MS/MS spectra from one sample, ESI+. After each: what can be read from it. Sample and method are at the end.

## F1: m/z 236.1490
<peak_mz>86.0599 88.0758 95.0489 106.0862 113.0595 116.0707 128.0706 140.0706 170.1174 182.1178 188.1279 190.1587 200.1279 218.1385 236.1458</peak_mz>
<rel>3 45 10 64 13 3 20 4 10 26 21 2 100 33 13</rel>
C10H22NO5+; most likely C10H21NO5 as [M+H]+. No structure assigned. (p = 0.99). Retention 50 s.
Peaks: 218.1385 C10H20NO4+ | 200.1279 C10H18NO3+ | 188.1279 C9H18NO3+ | 182.1178 C10H16NO2+ | 170.1174 C9H16NO2+ | 140.0706 C7H10NO2+ | 128.0706 C6H10NO2+ | 113.0595 C6H9O2+ | 106.0862 C4H12NO2+ | 95.0489 C6H7O+ | 88.0758 C4H10NO+
Possible structures for C10H21NO5 [M+H]+ (probability): N-(3,4-dihydroxybutyl)-2,4-dihydroxy-3,3-dimethylbutanamide, CC(C)(CO)C(O)C(=O)NCCC(O)CO (15%) | something else (85%)

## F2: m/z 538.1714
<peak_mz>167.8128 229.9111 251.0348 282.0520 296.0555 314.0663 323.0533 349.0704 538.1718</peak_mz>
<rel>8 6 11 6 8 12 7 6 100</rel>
Unknown. Retention 49 s.

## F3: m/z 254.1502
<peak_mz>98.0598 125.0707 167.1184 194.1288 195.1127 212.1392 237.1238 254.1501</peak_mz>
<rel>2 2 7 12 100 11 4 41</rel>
C12H20N3O3+; most likely C12H19N3O3 as [M+H]+. No structure assigned. Likely class: Carboxylic acids and derivatives. (p = 0.98). Retention 54 s.
Peaks: 254.1501 C12H20N3O3+ precursor | 212.1392 C10H18N3O2+ | 195.1127 C10H15N2O2+ | 194.1288 C10H16N3O+ | 167.1184 C9H15N2O+
Possible structures for C12H19N3O3 [M+H]+ (probability): CC(=O)NCCCC1NC(=O)C2CCCN2C1=O (in silico) (22%) | something else (78%)

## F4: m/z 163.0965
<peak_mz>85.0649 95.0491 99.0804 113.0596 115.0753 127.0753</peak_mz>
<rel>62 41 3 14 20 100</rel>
The ion is C7H15O4+. (p = 1.00). Retention 38 s.
Peaks: 127.0753 C7H11O2+ | 115.0753 C6H11O2+ | 113.0596 C6H9O2+ | 95.0491 C6H7O+ | 85.0649 C5H9O+

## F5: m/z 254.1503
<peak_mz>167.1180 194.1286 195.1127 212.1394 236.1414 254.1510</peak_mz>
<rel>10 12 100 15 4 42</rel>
C12H20N3O3+; most likely C12H19N3O3 as [M+H]+. No structure assigned. Likely class: Carboxylic acids and derivatives. (p = 0.98). Retention 43 s.
Peaks: 254.1510 C12H20N3O3+ precursor | 212.1394 C10H18N3O2+ | 195.1127 C10H15N2O2+ | 194.1286 C10H16N3O+ | 167.1180 C9H15N2O+
Possible structures for C12H19N3O3 [M+H]+ (probability): CC(=O)NCCCC1NC(=O)C2CCCN2C1=O (in silico) (22%) | something else (78%)

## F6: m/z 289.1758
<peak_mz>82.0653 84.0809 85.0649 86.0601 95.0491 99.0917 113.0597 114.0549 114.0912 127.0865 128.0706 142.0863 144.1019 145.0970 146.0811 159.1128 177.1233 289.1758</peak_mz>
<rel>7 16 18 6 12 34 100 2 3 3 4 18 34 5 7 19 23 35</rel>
C13H25N2O5+; most likely C13H24N2O5 as [M+H]+. No structure assigned. (p = 0.89). Retention 52 s.
Peaks: 289.1758 C13H25N2O5+ precursor | 177.1233 C7H17N2O3+ | 159.1128 C7H15N2O2+ | 146.0811 C6H12NO3+ | 145.0970 C6H13N2O2+ | 144.1019 C7H14NO2+ | 142.0863 C7H12NO2+ | 128.0706 C6H10NO2+ | 113.0597 C6H9O2+ | 99.0917 C5H11N2+ | 95.0491 C6H7O+ | 86.0601 C4H8NO+ | 85.0649 C5H9O+ | 84.0809 C5H10N+ | 82.0653 C5H8N+
Possible structures for C13H24N2O5 [M+H]+ (probability): CNC(CCCN(O)C(=O)C=C(C)CCO)C(=O)OC (in silico) (22%) | something else (78%)

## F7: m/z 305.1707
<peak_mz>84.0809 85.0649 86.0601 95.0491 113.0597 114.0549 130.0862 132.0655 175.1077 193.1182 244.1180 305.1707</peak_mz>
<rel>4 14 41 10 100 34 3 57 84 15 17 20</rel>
Best ion formula, uncertain: C13H25N2O6+. (p = 0.55). Retention 58 s.
Peaks: 305.1707 C13H25N2O6+ precursor | 244.1180 C11H18NO5+ | 193.1182 C7H17N2O4+ | 175.1077 C7H15N2O3+ | 132.0655 C5H10NO3+ | 114.0549 C5H8NO2+ | 113.0597 C6H9O2+ | 95.0491 C6H7O+ | 86.0601 C4H8NO+ | 85.0649 C5H9O+
Possible structures for C13H24N2O6 [M+H]+ (probability): CC(=CC(=O)N(O)CCCC(C(=O)O)[N+](C)(C)[O-])CCO (in silico) (19%) | something else (81%)

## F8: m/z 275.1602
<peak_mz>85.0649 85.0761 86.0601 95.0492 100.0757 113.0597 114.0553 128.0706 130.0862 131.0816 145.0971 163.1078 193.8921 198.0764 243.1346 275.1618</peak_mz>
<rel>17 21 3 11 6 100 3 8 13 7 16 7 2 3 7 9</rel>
C12H23N2O5+; most likely C12H22N2O5 as [M+H]+. No structure assigned. Likely class: Carboxylic acids and derivatives. (p = 0.97). Retention 59 s.
Peaks: 275.1618 C12H23N2O5+ precursor | 243.1346 C11H19N2O4+ | 163.1078 C6H15N2O3+ | 145.0971 C6H13N2O2+ | 131.0816 C5H11N2O2+ | 130.0862 C6H12NO2+ | 128.0706 C6H10NO2+ | 113.0597 C6H9O2+ | 100.0757 C5H10NO+ | 95.0492 C6H7O+ | 85.0761 C4H9N2+ | 85.0649 C5H9O+
Possible structures for C12H22N2O5 [M+H]+ (probability): COC(=O)C(N)CCCN(O)C(=O)C=C(C)CCO (in silico) (19%) | something else (81%)

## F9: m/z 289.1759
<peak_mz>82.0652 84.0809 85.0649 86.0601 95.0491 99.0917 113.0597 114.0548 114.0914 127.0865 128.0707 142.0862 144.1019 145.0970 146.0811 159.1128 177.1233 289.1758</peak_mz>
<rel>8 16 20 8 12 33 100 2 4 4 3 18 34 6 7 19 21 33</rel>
C13H25N2O5+; most likely C13H24N2O5 as [M+H]+. No structure assigned. (p = 0.89). Retention 58 s.
Peaks: 289.1758 C13H25N2O5+ precursor | 177.1233 C7H17N2O3+ | 159.1128 C7H15N2O2+ | 146.0811 C6H12NO3+ | 145.0970 C6H13N2O2+ | 144.1019 C7H14NO2+ | 142.0862 C7H12NO2+ | 113.0597 C6H9O2+ | 99.0917 C5H11N2+ | 95.0491 C6H7O+ | 86.0601 C4H8NO+ | 85.0649 C5H9O+ | 84.0809 C5H10N+ | 82.0652 C5H8N+
Possible structures for C13H24N2O5 [M+H]+ (probability): CNC(CCCN(O)C(=O)C=C(C)CCO)C(=O)OC (in silico) (22%) | something else (78%)

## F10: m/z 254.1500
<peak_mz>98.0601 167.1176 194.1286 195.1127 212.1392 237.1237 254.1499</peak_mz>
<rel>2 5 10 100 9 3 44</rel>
C12H20N3O3+; most likely C12H19N3O3 as [M+H]+. No structure assigned. Likely class: Carboxylic acids and derivatives. (p = 0.98). Retention 59 s.
Peaks: 254.1499 C12H20N3O3+ precursor | 212.1392 C10H18N3O2+ | 195.1127 C10H15N2O2+ | 194.1286 C10H16N3O+ | 167.1176 C9H15N2O+
Possible structures for C12H19N3O3 [M+H]+ (probability): CC(=O)NCCCC1NC(=O)C2CCCN2C1=O (in silico) (22%) | something else (78%)

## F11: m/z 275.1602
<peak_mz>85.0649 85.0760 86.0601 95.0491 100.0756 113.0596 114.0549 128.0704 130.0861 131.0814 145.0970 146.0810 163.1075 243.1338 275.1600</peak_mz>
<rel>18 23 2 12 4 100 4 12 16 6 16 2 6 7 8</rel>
The ion is C12H23N2O5+. Likely class: Carboxylic acids and derivatives. (p = 0.99). Retention 42 s.
Peaks: 275.1600 C12H23N2O5+ precursor | 243.1338 C11H19N2O4+ | 163.1075 C6H15N2O3+ | 145.0970 C6H13N2O2+ | 131.0814 C5H11N2O2+ | 130.0861 C6H12NO2+ | 128.0704 C6H10NO2+ | 113.0596 C6H9O2+ | 100.0756 C5H10NO+ | 95.0491 C6H7O+ | 85.0760 C4H9N2+ | 85.0649 C5H9O+

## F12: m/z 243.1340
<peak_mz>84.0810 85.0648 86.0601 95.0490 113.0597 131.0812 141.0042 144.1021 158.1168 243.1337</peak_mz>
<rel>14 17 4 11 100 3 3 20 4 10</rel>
The ion is C11H19N2O4+. (p = 0.99). Retention 40 s.
Peaks: 243.1337 C11H19N2O4+ precursor | 144.1021 C7H14NO2+ | 113.0597 C6H9O2+ | 95.0490 C6H7O+ | 85.0648 C5H9O+ | 84.0810 C5H10N+

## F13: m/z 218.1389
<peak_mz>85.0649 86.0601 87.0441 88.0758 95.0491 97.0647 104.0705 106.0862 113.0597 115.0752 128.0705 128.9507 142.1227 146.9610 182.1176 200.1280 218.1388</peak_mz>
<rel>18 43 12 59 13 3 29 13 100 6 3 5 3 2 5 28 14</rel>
The ion is C10H20NO4+. (p = 1.00). Retention 62 s.
Peaks: 218.1388 C10H20NO4+ precursor | 200.1280 C10H18NO3+ | 182.1176 C10H16NO2+ | 115.0752 C6H11O2+ | 113.0597 C6H9O2+ | 106.0862 C4H12NO2+ | 104.0705 C4H10NO2+ | 95.0491 C6H7O+ | 88.0758 C4H10NO+ | 87.0441 C4H7O2+ | 86.0601 C4H8NO+ | 85.0649 C5H9O+

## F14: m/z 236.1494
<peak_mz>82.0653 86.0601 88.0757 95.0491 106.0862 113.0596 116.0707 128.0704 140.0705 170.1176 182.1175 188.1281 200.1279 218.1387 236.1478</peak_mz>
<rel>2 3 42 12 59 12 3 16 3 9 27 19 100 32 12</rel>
C10H22NO5+; most likely C10H21NO5 as [M+H]+. No structure assigned. (p = 0.99). Retention 40 s.
Peaks: 236.1478 C10H22NO5+ precursor | 218.1387 C10H20NO4+ | 200.1279 C10H18NO3+ | 188.1281 C9H18NO3+ | 182.1175 C10H16NO2+ | 170.1176 C9H16NO2+ | 128.0704 C6H10NO2+ | 113.0596 C6H9O2+ | 106.0862 C4H12NO2+ | 95.0491 C6H7O+ | 88.0757 C4H10NO+
Possible structures for C10H21NO5 [M+H]+ (probability): N-(3,4-dihydroxybutyl)-2,4-dihydroxy-3,3-dimethylbutanamide, CC(C)(CO)C(O)C(=O)NCCC(O)CO (15%) | something else (85%)

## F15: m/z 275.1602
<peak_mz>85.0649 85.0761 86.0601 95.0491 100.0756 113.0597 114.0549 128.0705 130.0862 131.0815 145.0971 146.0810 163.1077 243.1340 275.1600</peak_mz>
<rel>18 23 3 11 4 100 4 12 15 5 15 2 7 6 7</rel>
The ion is C12H23N2O5+. Likely class: Carboxylic acids and derivatives. (p = 0.99). Retention 37 s.
Peaks: 275.1600 C12H23N2O5+ precursor | 243.1340 C11H19N2O4+ | 163.1077 C6H15N2O3+ | 145.0971 C6H13N2O2+ | 131.0815 C5H11N2O2+ | 130.0862 C6H12NO2+ | 128.0705 C6H10NO2+ | 113.0597 C6H9O2+ | 95.0491 C6H7O+ | 85.0761 C4H9N2+ | 85.0649 C5H9O+

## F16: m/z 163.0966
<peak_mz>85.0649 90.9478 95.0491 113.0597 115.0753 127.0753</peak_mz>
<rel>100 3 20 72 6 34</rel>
C7H15O4+; most likely C7H14O4 as [M+H]+. No structure assigned. (p = 0.98). Retention 54 s.
Peaks: 127.0753 C7H11O2+ | 115.0753 C6H11O2+ | 113.0597 C6H9O2+ | 95.0491 C6H7O+ | 85.0649 C5H9O+
Possible structures for C7H14O4 [M+H]+ (probability): methyl 3,5-dihydroxy-3-methylpentanoate, COC(=O)CC(C)(O)CCO (in silico) (12%) | something else (88%)

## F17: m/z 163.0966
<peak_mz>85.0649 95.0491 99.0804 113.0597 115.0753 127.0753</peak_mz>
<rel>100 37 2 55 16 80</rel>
The ion is C7H15O4+. (p = 1.00). Retention 48 s.
Peaks: 127.0753 C7H11O2+ | 115.0753 C6H11O2+ | 113.0597 C6H9O2+ | 95.0491 C6H7O+ | 85.0649 C5H9O+

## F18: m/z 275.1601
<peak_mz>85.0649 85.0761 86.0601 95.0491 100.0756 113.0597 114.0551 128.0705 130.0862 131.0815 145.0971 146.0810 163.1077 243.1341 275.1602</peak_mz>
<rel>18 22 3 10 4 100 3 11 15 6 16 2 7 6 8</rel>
C12H23N2O5+; most likely C12H22N2O5 as [M+H]+. No structure assigned. Likely class: Carboxylic acids and derivatives. (p = 0.98). Retention 47 s.
Peaks: 275.1602 C12H23N2O5+ precursor | 243.1341 C11H19N2O4+ | 163.1077 C6H15N2O3+ | 145.0971 C6H13N2O2+ | 131.0815 C5H11N2O2+ | 130.0862 C6H12NO2+ | 128.0705 C6H10NO2+ | 113.0597 C6H9O2+ | 100.0756 C5H10NO+ | 95.0491 C6H7O+ | 85.0761 C4H9N2+ | 85.0649 C5H9O+
Possible structures for C12H22N2O5 [M+H]+ (probability): COC(=O)C(N)CCCN(O)C(=O)C=C(C)CCO (in silico) (19%) | something else (81%)

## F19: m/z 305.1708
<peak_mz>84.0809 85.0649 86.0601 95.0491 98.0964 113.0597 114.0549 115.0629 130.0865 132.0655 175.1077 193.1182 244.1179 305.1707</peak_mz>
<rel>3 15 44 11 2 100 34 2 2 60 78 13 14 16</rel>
Best ion formula, uncertain: C13H25N2O6+. (p = 0.55). Retention 37 s.
Peaks: 305.1707 C13H25N2O6+ precursor | 244.1179 C11H18NO5+ | 193.1182 C7H17N2O4+ | 175.1077 C7H15N2O3+ | 132.0655 C5H10NO3+ | 114.0549 C5H8NO2+ | 113.0597 C6H9O2+ | 95.0491 C6H7O+ | 86.0601 C4H8NO+ | 85.0649 C5H9O+
Possible structures for C13H24N2O6 [M+H]+ (probability): CC(=CC(=O)N(O)CCCC(C(=O)O)[N+](C)(C)[O-])CCO (in silico) (19%) | something else (81%)

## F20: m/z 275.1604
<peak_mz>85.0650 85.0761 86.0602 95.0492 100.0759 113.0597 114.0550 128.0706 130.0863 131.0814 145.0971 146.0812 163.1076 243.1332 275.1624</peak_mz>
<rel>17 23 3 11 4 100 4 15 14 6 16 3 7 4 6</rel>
C12H23N2O5+; most likely C12H22N2O5 as [M+H]+. No structure assigned. Likely class: Carboxylic acids and derivatives. (p = 0.98). Retention 53 s.
Peaks: 275.1624 C12H23N2O5+ precursor | 243.1332 C11H19N2O4+ | 163.1076 C6H15N2O3+ | 145.0971 C6H13N2O2+ | 131.0814 C5H11N2O2+ | 130.0863 C6H12NO2+ | 128.0706 C6H10NO2+ | 114.0550 C5H8NO2+ | 113.0597 C6H9O2+ | 95.0492 C6H7O+ | 85.0761 C4H9N2+ | 85.0650 C5H9O+
Possible structures for C12H22N2O5 [M+H]+ (probability): COC(=O)C(N)CCCN(O)C(=O)C=C(C)CCO (in silico) (19%) | something else (81%)

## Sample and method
Sample origin: Eutypa lata
Instrument: Q Exactive
Preparation in this study: Fungal culture extracts analysed by LC-MS on a Q Exactive.
Study design: Untargeted metabolomics of Eutypa lata fungal culture extracts, examining siderophore production with and without added iron. Design compares cultures grown with iron addition to those without.
Treatment: iron added
Extract: culture extract
Project: Fungal siderophores with iron-addition
